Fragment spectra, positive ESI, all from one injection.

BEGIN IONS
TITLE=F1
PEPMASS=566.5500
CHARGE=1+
90.0553 13
93.0701 26
95.0856 165 C7H11+
97.1011 76 C7H13+
107.0856 27
109.1012 106 C8H13+
111.1169 41 C8H15+
121.1013 45 C9H13+
123.1169 43 C9H15+
135.1167 33
149.1321 20
184.0731 26
247.2402 12
252.2682 165 C17H34N+
254.2841 18
264.2684 999 C18H34N+
265.2523 394 C18H33O+
267.2680 29
270.2793 63 C17H36NO+
282.2790 925 C18H36NO+
284.2947 443 C18H38NO+
300.2896 877 C18H38NO2+
308.2947 46 C20H38NO+
310.3101 16
530.5287 22
548.5383 203 C36H70NO2+
566.5521 508 C36H72NO3+ precursor
END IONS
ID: Lipid: Cer 18:1;O2/18:0 (C36H71NO3, [M+H]+). Retention 3352 s.

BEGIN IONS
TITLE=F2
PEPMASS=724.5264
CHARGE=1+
91.0543 35
93.0699 130 C7H9+
95.0856 131 C7H11+
97.0648 36
105.0699 37
107.0855 105 C8H11+
109.1012 68 C8H13+
117.0698 21
119.0855 46 C9H11+
121.1012 132 C9H13+
123.0809 18
123.1168 23
129.0545 94 C6H9O3+
131.0854 56 C10H11+
133.1011 33
135.1167 76 C10H15+
145.1011 40
147.1168 30
149.0959 25
149.1324 33
159.1167 56 C12H15+
161.1324 35
163.1482 22
173.1323 31
175.1482 19
177.1636 179 C13H21+
184.0730 20
243.2106 174 C18H27+
261.2210 31
292.2997 151 C20H38N+
335.2577 999 C21H35O3+
337.2736 212 C21H37O3+
361.2730 78 C23H37O3+
363.2890 43 C23H39O3+
388.2615 37
390.2763 314
END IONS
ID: The ion is C41H75NO7P+. Class: Glycerophospholipids. Retention 3377 s.

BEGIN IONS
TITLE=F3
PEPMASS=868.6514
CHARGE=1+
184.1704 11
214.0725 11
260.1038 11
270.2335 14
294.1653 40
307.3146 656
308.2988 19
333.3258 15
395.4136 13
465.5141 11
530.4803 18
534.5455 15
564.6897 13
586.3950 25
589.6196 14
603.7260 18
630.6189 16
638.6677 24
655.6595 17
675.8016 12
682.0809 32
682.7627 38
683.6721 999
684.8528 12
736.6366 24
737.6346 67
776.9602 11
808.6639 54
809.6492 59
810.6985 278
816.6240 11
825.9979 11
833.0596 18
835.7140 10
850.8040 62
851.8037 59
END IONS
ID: Unknown. Retention 3388 s.

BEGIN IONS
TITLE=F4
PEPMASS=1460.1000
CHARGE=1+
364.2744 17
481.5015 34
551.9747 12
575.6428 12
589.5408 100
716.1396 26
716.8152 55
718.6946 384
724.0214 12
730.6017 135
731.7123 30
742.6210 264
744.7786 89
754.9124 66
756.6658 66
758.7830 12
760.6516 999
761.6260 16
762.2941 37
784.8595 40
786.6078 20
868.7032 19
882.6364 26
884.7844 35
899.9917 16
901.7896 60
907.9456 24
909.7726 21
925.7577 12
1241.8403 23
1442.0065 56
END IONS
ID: Unknown. Retention 3401 s.

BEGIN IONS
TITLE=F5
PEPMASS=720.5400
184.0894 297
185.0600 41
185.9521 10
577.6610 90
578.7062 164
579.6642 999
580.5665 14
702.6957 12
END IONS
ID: Unassigned. Retention 3437 s.

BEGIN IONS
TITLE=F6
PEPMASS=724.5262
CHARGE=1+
93.0698 70 C7H9+
95.0854 64 C7H11+
97.0647 12
105.0698 38
107.0854 45 C8H11+
109.1009 28
117.0697 14
119.0853 52 C9H11+
121.1010 51 C9H13+
123.1168 15
129.0544 28
131.0853 29
133.1010 45 C10H13+
135.0800 13
135.1166 28
143.0854 12
145.1009 19
146.9818 13
147.1167 32
149.0958 15
157.1011 18
159.1167 13
161.1321 16
171.1166 19
177.1635 20
185.1322 13
203.1790 27
243.2105 12
245.2255 16
266.2839 123 C18H36N+
269.2255 24
284.2946 16
335.2573 45 C21H35O3+
361.2730 999 C23H37O3+
364.2603 224 C18H39NO4P+
390.2763 13
END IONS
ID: The ion is C41H75NO7P+. Class: Glycerophospholipids. Retention 3438 s.

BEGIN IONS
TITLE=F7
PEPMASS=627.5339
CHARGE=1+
91.0541 249 C7H7+
93.0698 759 C7H9+
95.0854 999 C7H11+
97.0645 130 C6H9O+
97.1010 366 C7H13+
105.0698 141 C8H9+
107.0854 557 C8H11+
109.1011 596 C8H13+
111.0807 44 C7H11O+
111.1167 161 C8H15+
117.0696 91 C9H9+
119.0853 143 C9H11+
121.1010 729 C9H13+
123.1166 233 C9H15+
131.0853 166 C10H11+
133.1010 106 C10H13+
135.1166 609 C10H15+
137.1322 124 C10H17+
145.1010 87 C11H13+
147.1165 73 C11H15+
149.1322 243 C11H17+
151.1480 62 C11H19+
159.1166 119 C12H15+
161.1327 44 C12H17+
163.1482 152 C12H19+
165.1639 56 C12H21+
173.1318 46 C13H17+
177.1638 61 C13H21+
189.1630 45 C14H21+
205.1945 180 C15H25+
247.2418 141 C18H31+
265.2520 215 C18H33O+
271.2415 117 C20H31+
339.2888 962 C21H39O3+
393.2990 91 C24H41O4+
627.5341 413 C41H71O4+ precursor
END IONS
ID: Ion C41H71O4+, likely [M+H-H2O]+ of C41H72O5; structure open. Class: Glycerolipids. Retention 3451 s.

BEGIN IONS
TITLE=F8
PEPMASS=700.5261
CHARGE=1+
93.0699 11 C7H9+
95.0854 65 C7H11+
97.1011 29 C7H13+
107.0856 16 C8H11+
109.1011 42 C8H13+
111.0801 14
121.1011 36 C9H13+
123.1165 22 C9H15+
133.1013 15 C10H13+
135.1167 27 C10H15+
137.1324 21 C10H17+
147.1165 14 C11H15+
149.1320 15 C11H17+
161.1322 14 C12H17+
163.1475 14 C12H19+
165.1628 11
219.2108 18
237.2207 19
245.2258 28 C18H29+
263.2371 22 C18H31O+
266.2840 77 C18H36N+
292.2991 28
311.2576 410 C19H35O3+
313.2734 25 C19H37O3+
337.2733 999 C21H37O3+
339.2888 60 C21H39O3+
362.2458 11
364.2604 162 C18H39NO4P+
390.2760 66
438.2986 11 C21H45NO6P+
END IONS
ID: C39H74NO7P, seen as [M+H]+: PE O-34:3. Retention 3453 s.

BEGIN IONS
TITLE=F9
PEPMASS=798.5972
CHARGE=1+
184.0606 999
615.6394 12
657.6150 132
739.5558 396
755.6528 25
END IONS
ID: No annotation. Retention 3457 s.

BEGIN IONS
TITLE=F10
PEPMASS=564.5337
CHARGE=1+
106.8888 55
107.0490 817 C7H7O+
108.0523 266
177.2280 57
184.0729 999
205.2230 56
243.2709 64
245.8187 58
264.2680 697 C18H34N+
265.2512 55 C18H33O+
282.2776 152 C18H36NO+
331.9974 60
358.9467 59
423.0444 47
507.6554 58
539.1501 63
546.5228 332 C36H68NO2+
END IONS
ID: Level 3: Cer 18:1;O2/18:1 | C36H69NO3 | [M+H]+. Double-bond positions are not determined. Retention 3463 s.

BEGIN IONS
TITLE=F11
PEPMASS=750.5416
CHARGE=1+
91.0540 234 C7H7+
93.0698 278 C7H9+
95.0854 248 C7H11+
97.1011 31
105.0698 158 C8H9+
107.0855 166 C8H11+
109.1010 115 C8H13+
117.0699 70 C9H9+
119.0852 216 C9H11+
121.1009 201 C9H13+
123.1161 37
124.9996 57 C2H6O4P+
129.0542 72 C6H9O3+
129.0694 42 C10H9+
131.0849 113 C10H11+
133.1009 146 C10H13+
135.1164 86 C10H15+
143.0856 43 C11H11+
145.1011 61 C11H13+
146.9814 57
147.1167 85 C11H15+
149.0953 29
157.1005 54 C12H13+
159.1167 32
161.0955 33
161.1320 42 C12H17+
171.1167 44 C13H15+
184.0729 999 C5H15NO4P+
185.0763 216
186.0773 75
203.1799 29
266.2839 40
292.2992 352 C20H38N+
361.2727 539 C23H37O3+
387.2865 48 C25H39O3+
390.2755 152 C20H41NO4P+
END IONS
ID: The ion is C43H77NO7P+. Class: Glycerophospholipids. Retention 3483 s.

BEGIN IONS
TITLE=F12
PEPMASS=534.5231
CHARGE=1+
95.0854 11
238.2529 12
250.2527 92 C17H32N+
252.2682 147 C17H34N+
264.2683 999 C18H34N+
266.2839 15
268.2635 17
270.2786 21
278.2841 109 C19H36N+
282.2788 201 C18H36NO+
296.2946 22
516.5142 15
534.5195 11 C35H68NO2+ precursor
END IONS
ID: Fragments are those of a ceramide. Mass fits Cer 18:1;O2/17:0, C35H69NO3, as [M+H-H2O]+. Retention 3511 s.

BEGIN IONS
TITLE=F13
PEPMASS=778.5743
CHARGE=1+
91.0543 33
93.0698 57 C7H9+
95.0855 86 C7H11+
105.0696 32
107.0855 47 C8H11+
109.1011 45 C8H13+
117.0699 10
119.0853 48 C9H11+
121.1011 59 C9H13+
123.1164 23
131.0853 23
133.1008 35
135.1165 49 C10H15+
145.1003 16
147.1168 18
149.1323 21
159.1164 13
161.1319 11
173.1322 11
177.1630 10
184.0729 379 C5H15NO4P+
185.0768 112
186.0774 91
187.0806 23
203.1771 11
217.1950 16
264.2686 11
292.2995 100 C20H38N+
297.2577 12
310.3100 17
363.2880 31
388.2598 19
389.3046 999 C25H41O3+
390.2761 199
391.3202 155 C25H43O3+
END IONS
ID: The ion is C45H81NO7P+. Class: Glycerophospholipids. Retention 3552 s.

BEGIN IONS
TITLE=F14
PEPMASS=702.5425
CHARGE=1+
95.0854 33
97.1011 22
109.1011 25
111.1168 13
121.1010 27
135.1166 24
149.1324 14
247.2416 17
265.2522 31
266.2838 53 C18H36N+
311.2574 77 C19H35O3+
313.2731 124 C19H37O3+
339.2889 999 C21H39O3+
364.2603 151 C18H39NO4P+
390.2769 17
392.2926 10
END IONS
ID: Ion C39H77NO7P+, likely [M+H]+ of C39H76NO7P; structure open. Class: Glycerophospholipids. Retention 3579 s.

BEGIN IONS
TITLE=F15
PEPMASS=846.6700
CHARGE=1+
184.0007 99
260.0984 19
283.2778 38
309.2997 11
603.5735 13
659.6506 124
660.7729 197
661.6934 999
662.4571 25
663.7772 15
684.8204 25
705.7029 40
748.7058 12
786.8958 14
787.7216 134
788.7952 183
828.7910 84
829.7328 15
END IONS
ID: Not annotated. Retention 3581 s.

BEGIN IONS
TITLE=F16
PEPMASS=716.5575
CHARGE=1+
93.0698 15
95.0855 73 C7H11+
97.0647 10
97.1011 51 C7H13+
107.0855 19
109.1011 49 C8H13+
111.0805 13
111.1168 24
121.1010 54 C9H13+
123.1167 28
125.0959 12
135.1166 57 C10H15+
137.1322 11
139.1114 13
149.1323 35
153.1272 14
163.1479 18
177.1634 12
184.0731 76 C5H15NO4P+
247.2420 20
261.2571 11
265.2523 34
266.2839 45 C18H36N+
279.2676 19
280.2994 88 C19H38N+
313.2733 63 C19H37O3+
325.2734 38
327.2890 40
339.2890 999 C21H39O3+
353.3044 497 C22H41O3+
364.2605 71
367.3205 57 C23H43O3+
378.2762 154
END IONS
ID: Ion C40H79NO7P+, likely [M+H]+ of C40H78NO7P; structure open. Class: Glycerophospholipids. Retention 3620 s.

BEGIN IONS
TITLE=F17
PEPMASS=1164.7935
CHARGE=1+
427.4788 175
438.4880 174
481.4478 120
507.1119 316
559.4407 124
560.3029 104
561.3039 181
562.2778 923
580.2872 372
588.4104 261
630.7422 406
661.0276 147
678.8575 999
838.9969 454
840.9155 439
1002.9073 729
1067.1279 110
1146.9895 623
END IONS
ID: Unknown. Retention 3637 s.

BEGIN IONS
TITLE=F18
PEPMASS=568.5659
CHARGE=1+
95.0855 27 C7H11+
97.1011 13 C7H13+
109.1012 22 C8H13+
123.1167 15 C9H15+
254.2837 13 C17H36N+
266.2841 212 C18H36N+
284.2947 593 C18H38NO+
302.3052 99 C18H40NO2+
532.5448 72 C36H70NO+
550.5551 999 C36H72NO2+
END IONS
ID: [M+H]+ of Cer 36:0;O2, C36H73NO3; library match, given at the level the spectrum supports. Retention 3648 s.

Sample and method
Sample origin: Homo sapiens
Mass spectrometer: LTQ Orbitrap Velos
Method: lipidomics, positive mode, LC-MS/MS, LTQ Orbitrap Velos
Extract: MPLEx chloroform/methanol, lipid phase
Time: 0 h
Material: primary human airway epithelial cells
Treatment: icMERS-CoV infection
Dataset: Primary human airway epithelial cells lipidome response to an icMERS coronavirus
